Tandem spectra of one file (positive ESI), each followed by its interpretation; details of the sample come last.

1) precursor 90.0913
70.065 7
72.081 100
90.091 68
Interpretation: The ion is C4H12NO+. Likely class: Organonitrogen compounds. May be an in-source fragment. Elutes at 7.9 min. Collision energy 40.
Peak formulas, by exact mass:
- 72.081: C4H10N+
- 90.091: C4H12NO+ precursor

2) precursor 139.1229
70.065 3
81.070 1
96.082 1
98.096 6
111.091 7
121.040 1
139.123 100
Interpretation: The ion is C8H15N2+. Elutes at 7.9 min. Collision energy 40.
Peak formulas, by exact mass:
- 70.065: C4H8N+
- 81.070: C6H9+
- 96.082: C6H10N+
- 98.096: C6H12N+
- 111.091: C6H11N2+
- 139.123: C8H15N2+ precursor

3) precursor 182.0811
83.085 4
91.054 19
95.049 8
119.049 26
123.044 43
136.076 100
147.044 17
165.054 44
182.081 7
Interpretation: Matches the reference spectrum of Tyrosine. Formula C9H11NO3, ion [M+H]+, structure NC(Cc1ccc(O)cc1)C(=O)O. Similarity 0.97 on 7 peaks. Elutes at 7.9 min. Collision energy 40.
Peak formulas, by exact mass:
- 91.054: C7H7+
- 95.049: C6H7O+
- 119.049: C8H7O+
- 123.044: C7H7O2+
- 136.076: C8H10NO+
- 147.044: C9H7O2+
- 165.054: C9H9O3+
- 182.081: C9H12NO3+ precursor

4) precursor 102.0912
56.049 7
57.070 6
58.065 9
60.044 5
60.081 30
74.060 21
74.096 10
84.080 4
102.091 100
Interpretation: The ion is C5H12NO+. Likely class: Carboxylic acids and derivatives. May be an in-source fragment. Elutes at 7.8 min. Collision energy 40.
Peak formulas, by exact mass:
- 56.049: C3H6N+
- 57.070: C4H9+
- 58.065: C3H8N+
- 60.044: C2H6NO+
- 60.081: C3H10N+
- 74.060: C3H8NO+
- 74.096: C4H12N+
- 84.080: C5H10N+
- 102.091: C5H12NO+ precursor

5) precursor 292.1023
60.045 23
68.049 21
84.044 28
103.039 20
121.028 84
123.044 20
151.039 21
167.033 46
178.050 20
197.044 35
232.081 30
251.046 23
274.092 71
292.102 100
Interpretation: The ion is C11H18NO8+. Elutes at 8.0 min. Collision energy 40.
Peak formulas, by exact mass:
- 60.045: C2H6NO+
- 68.049: C4H6N+
- 84.044: C4H6NO+
- 103.039: C4H7O3+
- 121.028: C7H5O2+
- 123.044: C7H7O2+
- 151.039: C8H7O3+
- 167.033: C8H7O4+
- 178.050: C9H8NO3+
- 197.044: C9H9O5+
- 232.081: C9H14NO6+
- 274.092: C11H16NO7+
- 292.102: C11H18NO8+ precursor

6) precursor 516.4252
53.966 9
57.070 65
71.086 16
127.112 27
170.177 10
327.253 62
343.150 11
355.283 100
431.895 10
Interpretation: The ion is C29H58NO6+. Likely class: Glycerolipids. Elutes at 7.9 min. Collision energy 40.
Peak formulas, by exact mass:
- 57.070: C4H9+
- 71.086: C5H11+
- 127.112: C8H15O+
- 327.253: C19H35O4+
- 355.283: C21H39O4+

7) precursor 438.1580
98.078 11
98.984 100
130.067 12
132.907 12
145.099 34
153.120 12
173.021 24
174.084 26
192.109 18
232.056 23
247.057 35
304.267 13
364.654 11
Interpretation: No confident match or formula. Elutes at 7.8 min. Collision energy 40.

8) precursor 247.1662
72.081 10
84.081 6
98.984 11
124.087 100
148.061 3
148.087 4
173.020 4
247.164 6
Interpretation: The ion is C12H19N6+. Elutes at 7.9 min. Collision energy 40.
Peak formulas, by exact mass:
- 72.081: C4H10N+
- 84.081: C5H10N+
- 124.087: C6H10N3+
- 148.087: C8H10N3+
- 247.164: C12H19N6+ precursor

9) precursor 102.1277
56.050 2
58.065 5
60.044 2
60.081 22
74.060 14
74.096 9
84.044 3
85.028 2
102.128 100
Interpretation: The ion is C6H16N+. Likely class: Organonitrogen compounds. Elutes at 7.9 min. Collision energy 40.
Peak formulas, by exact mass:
- 58.065: C3H8N+
- 60.081: C3H10N+
- 74.096: C4H12N+
- 102.128: C6H16N+ precursor

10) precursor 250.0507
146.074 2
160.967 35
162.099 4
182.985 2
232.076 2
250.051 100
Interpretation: The ion is C7H17KNO4S+. This ion alone may not settle the call. Elutes at 7.9 min. Collision energy 40.
Peak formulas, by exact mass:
- 160.967: C3H6KO3S+
- 250.051: C7H17KNO4S+ precursor

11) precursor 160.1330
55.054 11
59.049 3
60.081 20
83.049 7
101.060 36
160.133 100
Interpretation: The ion is C8H18NO2+. Elutes at 7.8 min. Collision energy 40.
Peak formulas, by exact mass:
- 55.054: C4H7+
- 59.049: C3H7O+
- 60.081: C3H10N+
- 83.049: C5H7O+
- 101.060: C5H9O2+
- 160.133: C8H18NO2+ precursor

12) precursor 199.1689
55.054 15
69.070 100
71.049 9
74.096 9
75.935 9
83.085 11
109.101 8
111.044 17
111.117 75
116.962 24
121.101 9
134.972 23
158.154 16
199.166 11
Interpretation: The ion is C12H23O2+. Elutes at 7.8 min. Collision energy 40.
Peak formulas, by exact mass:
- 55.054: C4H7+
- 69.070: C5H9+
- 71.049: C4H7O+
- 83.085: C6H11+
- 109.101: C8H13+
- 111.117: C8H15+
- 121.101: C9H13+

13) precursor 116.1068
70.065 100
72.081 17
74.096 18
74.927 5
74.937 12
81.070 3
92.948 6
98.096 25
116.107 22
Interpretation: The ion is C6H14NO+. Elutes at 7.9 min. Collision energy 40.
Peak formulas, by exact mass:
- 70.065: C4H8N+
- 72.081: C4H10N+
- 74.096: C4H12N+
- 98.096: C6H12N+
- 116.107: C6H14NO+ precursor

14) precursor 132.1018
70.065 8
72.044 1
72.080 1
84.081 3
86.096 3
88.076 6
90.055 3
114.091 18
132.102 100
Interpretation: [M+H]+ of C6H13NO2. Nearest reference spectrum 4-(2-Hydroxyethyl)morpholine, OCCN1CCOCC1; the fit is partial, so an isomer is as likely. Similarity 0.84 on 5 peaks. Elutes at 7.9 min. Collision energy 40.
Peak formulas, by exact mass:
- 70.065: C4H8N+
- 84.081: C5H10N+
- 86.096: C5H12N+
- 88.076: C4H10NO+
- 114.091: C6H12NO+
- 132.102: C6H14NO2+ precursor

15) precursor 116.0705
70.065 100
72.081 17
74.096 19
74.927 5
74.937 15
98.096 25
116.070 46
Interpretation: The ion is C5H10NO2+. Likely class: Carboxylic acids and derivatives. May be an in-source fragment. Elutes at 7.9 min. Collision energy 40.
Peak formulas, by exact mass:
- 70.065: C4H8N+
- 72.081: C4H10N+
- 116.070: C5H10NO2+ precursor

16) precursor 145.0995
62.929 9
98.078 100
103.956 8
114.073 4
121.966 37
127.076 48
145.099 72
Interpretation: Unassigned. Elutes at 7.8 min. Collision energy 40.

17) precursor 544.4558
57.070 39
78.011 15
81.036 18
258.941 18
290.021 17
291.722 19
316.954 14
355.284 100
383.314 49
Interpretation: C31H62NO6+; most likely C31H58O6 as [M+NH4]+. No structure assigned. Likely class: Glycerolipids. Elutes at 7.8 min. Collision energy 40.
Peak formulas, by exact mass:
- 57.070: C4H9+
- 355.284: C21H39O4+
- 383.314: C23H43O4+

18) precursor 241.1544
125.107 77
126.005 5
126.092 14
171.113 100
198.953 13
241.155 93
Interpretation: The ion is C12H21N2O3+. Likely class: Carboxylic acids and derivatives. Elutes at 7.9 min. Collision energy 40.
Peak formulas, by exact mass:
- 125.107: C7H13N2+
- 126.092: C7H12NO+
- 171.113: C8H15N2O2+
- 241.155: C12H21N2O3+ precursor

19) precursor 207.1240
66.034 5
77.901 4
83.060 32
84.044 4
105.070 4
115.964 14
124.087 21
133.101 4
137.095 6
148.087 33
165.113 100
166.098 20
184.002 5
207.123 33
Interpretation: The ion is C10H15N4O+. Elutes at 7.9 min. Collision energy 40.
Peak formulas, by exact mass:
- 66.034: C4H4N+
- 83.060: C4H7N2+
- 84.044: C4H6NO+
- 105.070: C8H9+
- 124.087: C6H10N3+
- 148.087: C8H10N3+
- 165.113: C8H13N4+
- 166.098: C8H12N3O+
- 207.123: C10H15N4O+ precursor

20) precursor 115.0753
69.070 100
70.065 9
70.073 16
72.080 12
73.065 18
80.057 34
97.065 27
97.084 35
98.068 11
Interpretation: C6H11O2+; most likely C6H10O2 as [M+H]+. No structure assigned. Elutes at 7.9 min. Collision energy 40.
Peak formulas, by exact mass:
- 69.070: C5H9+
- 73.065: C4H9O+
- 97.065: C6H9O+
Chance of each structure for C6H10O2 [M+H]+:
- Caprolactone, O=C1CCCCCO1: 0.26
- Hexane-2,5-dione, CC(=O)CCC(C)=O: 0.04
- Gamma-Caprolactone, CCC1CCC(=O)O1: 0.04
- 3,4-hexanedione, CCC(=O)C(=O)CC: 0.04
- not listed: 0.62

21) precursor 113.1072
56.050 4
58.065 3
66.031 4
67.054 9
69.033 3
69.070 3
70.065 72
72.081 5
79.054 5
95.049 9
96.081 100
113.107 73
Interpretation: The ion is C6H13N2+. Elutes at 7.9 min. Collision energy 40.
Peak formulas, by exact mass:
- 67.054: C5H7+
- 70.065: C4H8N+
- 72.081: C4H10N+
- 96.081: C6H10N+
- 113.107: C6H13N2+ precursor

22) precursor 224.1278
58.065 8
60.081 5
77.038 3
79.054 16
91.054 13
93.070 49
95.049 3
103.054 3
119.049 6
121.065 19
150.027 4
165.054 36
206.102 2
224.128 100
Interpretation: The ion is C12H18NO3+. Elutes at 7.8 min. Collision energy 40.
Peak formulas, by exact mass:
- 58.065: C3H8N+
- 60.081: C3H10N+
- 77.038: C6H5+
- 79.054: C6H7+
- 91.054: C7H7+
- 93.070: C7H9+
- 95.049: C6H7O+
- 103.054: C8H7+
- 119.049: C8H7O+
- 121.065: C8H9O+
- 165.054: C9H9O3+
- 224.128: C12H18NO3+ precursor
Chance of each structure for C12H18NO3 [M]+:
- tyrosine betaine, C[N+](C)(C)C(Cc1ccc(O)cc1)C(=O)O: 0.10
- C[N+](C)(C)CC(OC(=O)O)c1ccccc1 (in silico): 0.05
- not listed: 0.85

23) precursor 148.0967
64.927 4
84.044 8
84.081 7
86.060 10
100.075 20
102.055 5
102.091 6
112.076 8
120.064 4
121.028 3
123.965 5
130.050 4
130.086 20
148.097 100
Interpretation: The ion is C6H14NO3+. Elutes at 8.0 min. Collision energy 40.
Peak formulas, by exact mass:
- 84.044: C4H6NO+
- 84.081: C5H10N+
- 86.060: C4H8NO+
- 100.075: C5H10NO+
- 102.055: C4H8NO2+
- 102.091: C5H12NO+
- 112.076: C6H10NO+
- 120.064: C4H10NO3+
- 130.086: C6H12NO2+
- 148.097: C6H14NO3+ precursor

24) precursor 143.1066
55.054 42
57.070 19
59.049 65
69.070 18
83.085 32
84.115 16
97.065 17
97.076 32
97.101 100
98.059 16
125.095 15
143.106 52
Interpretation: C8H15O2+; most likely C8H14O2 as [M+H]+. No structure assigned. Elutes at 7.9 min. Collision energy 40.
Peak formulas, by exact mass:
- 55.054: C4H7+
- 57.070: C4H9+
- 59.049: C3H7O+
- 69.070: C5H9+
- 83.085: C6H11+
- 97.065: C6H9O+
- 97.101: C7H13+
- 125.095: C8H13O+
- 143.106: C8H15O2+ precursor
Chance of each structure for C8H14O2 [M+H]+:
- Cyclohexylacetic acid, O=C(O)CC1CCCCC1: 0.11
- Cycloheptanecarboxylic acid, O=C(O)C1CCCCCC1: 0.05
- not listed: 0.84

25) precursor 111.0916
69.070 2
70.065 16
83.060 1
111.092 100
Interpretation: The ion is C6H11N2+. Elutes at 7.8 min. Collision energy 40.
Peak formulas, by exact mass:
- 69.070: C5H9+
- 70.065: C4H8N+
- 111.092: C6H11N2+ precursor

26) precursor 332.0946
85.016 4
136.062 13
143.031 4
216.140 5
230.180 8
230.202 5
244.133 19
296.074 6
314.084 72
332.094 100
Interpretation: C11H19NNaO9+; most likely C11H19NO9 as [M+Na]+. No structure assigned. Likely class: Organooxygen compounds. Elutes at 8.0 min. Collision energy 40.
Peak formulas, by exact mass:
- 143.031: C4H8NaO4+
- 314.084: C11H17NNaO8+
- 332.094: C11H19NNaO9+ precursor
Chance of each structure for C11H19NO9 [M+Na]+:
- N-acetylneuraminate, CC(=O)NC1C(O)CC(O)(C(=O)O)OC1C(O)C(O)CO: 0.30
- CC(=O)N(O)C1C(O)CC(O)(C(=O)O)OC1CC(O)CO: 0.08
- Aceneuramic acid, CC(=O)NC(C(O)CC(=O)C(=O)O)C(O)C(O)C(O)CO: 0.06
- CN(C=O)C1C(O)CC(O)(C(=O)O)OC1C(O)C(O)CO: 0.04
- CC(=O)NC1CC(O)(C(=O)O)OC(C(O)C(O)CO)C1O: 0.04
- not listed: 0.48

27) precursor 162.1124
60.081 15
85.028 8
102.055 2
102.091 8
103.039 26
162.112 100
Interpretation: The ion is C7H16NO3+. Elutes at 8.0 min. Collision energy 40.
Peak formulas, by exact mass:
- 60.081: C3H10N+
- 85.028: C4H5O2+
- 102.055: C4H8NO2+
- 102.091: C5H12NO+
- 103.039: C4H7O3+
- 162.112: C7H16NO3+ precursor

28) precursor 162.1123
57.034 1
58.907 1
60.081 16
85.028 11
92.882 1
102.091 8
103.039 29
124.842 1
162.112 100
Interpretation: The ion is C7H16NO3+. Elutes at 7.8 min. Collision energy 40.
Peak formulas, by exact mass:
- 57.034: C3H5O+
- 60.081: C3H10N+
- 85.028: C4H5O2+
- 102.091: C5H12NO+
- 103.039: C4H7O3+
- 162.112: C7H16NO3+ precursor

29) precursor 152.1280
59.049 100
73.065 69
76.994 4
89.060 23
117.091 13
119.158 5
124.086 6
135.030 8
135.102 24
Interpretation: C6H18NO3+; most likely C6H14O3 as [M+NH4]+. No structure assigned. Elutes at 7.9 min. Collision energy 40.
Peak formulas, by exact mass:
- 59.049: C3H7O+
- 73.065: C4H9O+
- 89.060: C4H9O2+
- 117.091: C6H13O2+
- 135.102: C6H15O3+

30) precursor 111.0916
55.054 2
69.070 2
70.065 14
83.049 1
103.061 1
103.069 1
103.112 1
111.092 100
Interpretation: The ion is C6H11N2+. Elutes at 7.9 min. Collision energy 40.
Peak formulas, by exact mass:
- 55.054: C4H7+
- 69.070: C5H9+
- 70.065: C4H8N+
- 111.092: C6H11N2+ precursor

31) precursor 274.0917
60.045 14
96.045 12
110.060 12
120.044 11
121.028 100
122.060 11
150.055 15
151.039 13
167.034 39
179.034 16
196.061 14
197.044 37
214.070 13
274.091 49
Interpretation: The ion is C11H16NO7+. Likely class: Organooxygen compounds. Elutes at 8.0 min. Collision energy 40.
Peak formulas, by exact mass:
- 60.045: C2H6NO+
- 96.045: C5H6NO+
- 110.060: C6H8NO+
- 120.044: C7H6NO+
- 121.028: C7H5O2+
- 122.060: C7H8NO+
- 150.055: C8H8NO2+
- 151.039: C8H7O3+
- 167.034: C8H7O4+
- 179.034: C9H7O4+
- 196.061: C9H10NO4+
- 197.044: C9H9O5+
- 214.070: C9H12NO5+
- 274.091: C11H16NO7+ precursor

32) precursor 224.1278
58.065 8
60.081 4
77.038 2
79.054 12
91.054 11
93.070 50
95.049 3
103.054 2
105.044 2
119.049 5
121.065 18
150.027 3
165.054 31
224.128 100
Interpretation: The ion is C12H18NO3+. Elutes at 8.0 min. Collision energy 40.
Peak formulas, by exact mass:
- 58.065: C3H8N+
- 60.081: C3H10N+
- 79.054: C6H7+
- 91.054: C7H7+
- 93.070: C7H9+
- 95.049: C6H7O+
- 119.049: C8H7O+
- 121.065: C8H9O+
- 165.054: C9H9O3+
- 224.128: C12H18NO3+ precursor
Chance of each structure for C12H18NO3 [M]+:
- tyrosine betaine, C[N+](C)(C)C(Cc1ccc(O)cc1)C(=O)O: 0.10
- C[N+](C)(C)CC(OC(=O)O)c1ccccc1 (in silico): 0.05
- not listed: 0.85

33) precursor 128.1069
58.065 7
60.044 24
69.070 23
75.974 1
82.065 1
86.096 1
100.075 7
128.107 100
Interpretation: The ion is C7H14NO+. Elutes at 7.9 min. Collision energy 40.
Peak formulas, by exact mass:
- 58.065: C3H8N+
- 60.044: C2H6NO+
- 69.070: C5H9+
- 82.065: C5H8N+
- 86.096: C5H12N+
- 100.075: C5H10NO+
- 128.107: C7H14NO+ precursor

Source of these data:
Instrument: Thermo Q Exactive HF-X Orbitrap
Study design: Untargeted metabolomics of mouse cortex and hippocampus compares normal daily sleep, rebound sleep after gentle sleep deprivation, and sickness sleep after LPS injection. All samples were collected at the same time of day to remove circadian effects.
Sample: method: data-dependent MS/MS, positive mode; run type: pooled QC; chromatography: HILIC; SeQuant ZIC- pHILIC (150 x 2.1mm,5um); material: Brain
Study: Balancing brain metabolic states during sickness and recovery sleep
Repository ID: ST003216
